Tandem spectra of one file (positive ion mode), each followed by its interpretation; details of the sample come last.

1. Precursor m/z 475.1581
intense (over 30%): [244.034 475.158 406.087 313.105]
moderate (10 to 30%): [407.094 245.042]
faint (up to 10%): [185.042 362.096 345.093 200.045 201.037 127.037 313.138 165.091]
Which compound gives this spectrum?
Likely formula C22H28O10 ([M+Na]+, ion C22H28NaO10+). (p = 0.98). tR 6.0 min.
Ranked candidates for C22H28O10 [M+Na]+: COc1cc2oc(C)cc(=O)c2c(OC2OC(CO)C(O)C(O)C2O)c1OCC=C(C)C (8%) | CC(C)=CCOc1c(OC2OC(CO)C(O)C(O)C2O)c(CCC(=O)O)cc2ccoc12 (in silico) (4%) | other (88%)
Peak assignments: m/z 475.158 C22H28NaO10+ precursor | m/z 407.094 C17H20NaO10+ | m/z 406.087 C17H19NaO10+• | m/z 313.105 C16H18NaO5+ | m/z 245.042 C11H10NaO5+ | m/z 244.034 C11H9NaO5+• | m/z 201.037 C6H10NaO6+ | m/z 185.042 C6H10NaO5+ | m/z 127.037 C4H8NaO3+

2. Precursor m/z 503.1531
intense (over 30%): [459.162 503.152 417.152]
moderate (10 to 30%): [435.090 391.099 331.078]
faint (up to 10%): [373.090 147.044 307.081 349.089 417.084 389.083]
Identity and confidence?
Likely formula C23H28O11 ([M+Na]+, ion C23H28NaO11+). (p = 0.97). tR 5.9 min.
Peak assignments: m/z 503.152 C23H28NaO11+ precursor | m/z 459.162 C22H28NaO9+ | m/z 435.090 C18H20NaO11+ | m/z 417.152 C20H26NaO8+ | m/z 373.090 C17H18NaO8+ | m/z 331.078 C15H16NaO7+

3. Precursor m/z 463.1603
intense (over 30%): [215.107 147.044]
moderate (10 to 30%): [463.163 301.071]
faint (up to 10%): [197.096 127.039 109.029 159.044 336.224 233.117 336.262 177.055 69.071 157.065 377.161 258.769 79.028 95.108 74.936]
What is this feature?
Ion formula probably C23H27O10+. (p = 0.87). tR 5.9 min.
Peak assignments: m/z 463.163 C23H27O10+ precursor | m/z 301.071 C16H13O6+ | m/z 233.117 C14H17O3+ | m/z 215.107 C14H15O2+ | m/z 197.096 C14H13O+ | m/z 177.055 C10H9O3+ | m/z 159.044 C10H7O2+ | m/z 147.044 C9H7O2+ | m/z 127.039 C6H7O3+ | m/z 109.029 C6H5O2+ | m/z 69.071 C5H9+

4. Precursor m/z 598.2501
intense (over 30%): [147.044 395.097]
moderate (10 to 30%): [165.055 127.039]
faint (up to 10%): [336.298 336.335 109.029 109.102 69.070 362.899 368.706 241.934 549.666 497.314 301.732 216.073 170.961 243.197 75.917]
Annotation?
Likely formula C28H36O13 ([M+NH4]+, ion C28H40NO13+). (p = 0.96). tR 6.1 min.
Peak assignments: m/z 395.097 C18H19O10+ | m/z 165.055 C9H9O3+ | m/z 147.044 C9H7O2+ | m/z 127.039 C6H7O3+ | m/z 109.102 C8H13+ | m/z 109.029 C6H5O2+ | m/z 69.070 C5H9+

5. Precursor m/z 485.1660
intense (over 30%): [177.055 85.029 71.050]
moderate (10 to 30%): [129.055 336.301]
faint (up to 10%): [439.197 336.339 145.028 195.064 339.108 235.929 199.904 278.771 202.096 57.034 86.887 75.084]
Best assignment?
The ion is C22H29O12+. (p = 0.99). tR 5.9 min.
Peak assignments: m/z 339.108 C16H19O8+ | m/z 177.055 C10H9O3+ | m/z 145.028 C9H5O2+ | m/z 129.055 C6H9O3+ | m/z 85.029 C4H5O2+ | m/z 71.050 C4H7O+

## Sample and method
Organism: Citrus hystrix
Instrument: Orbitrap Fusion
Study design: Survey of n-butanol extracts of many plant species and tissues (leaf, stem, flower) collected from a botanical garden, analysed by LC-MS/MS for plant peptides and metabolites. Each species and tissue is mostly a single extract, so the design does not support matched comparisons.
Material: leaf
Setting: botanical garden, adult live plants
Project: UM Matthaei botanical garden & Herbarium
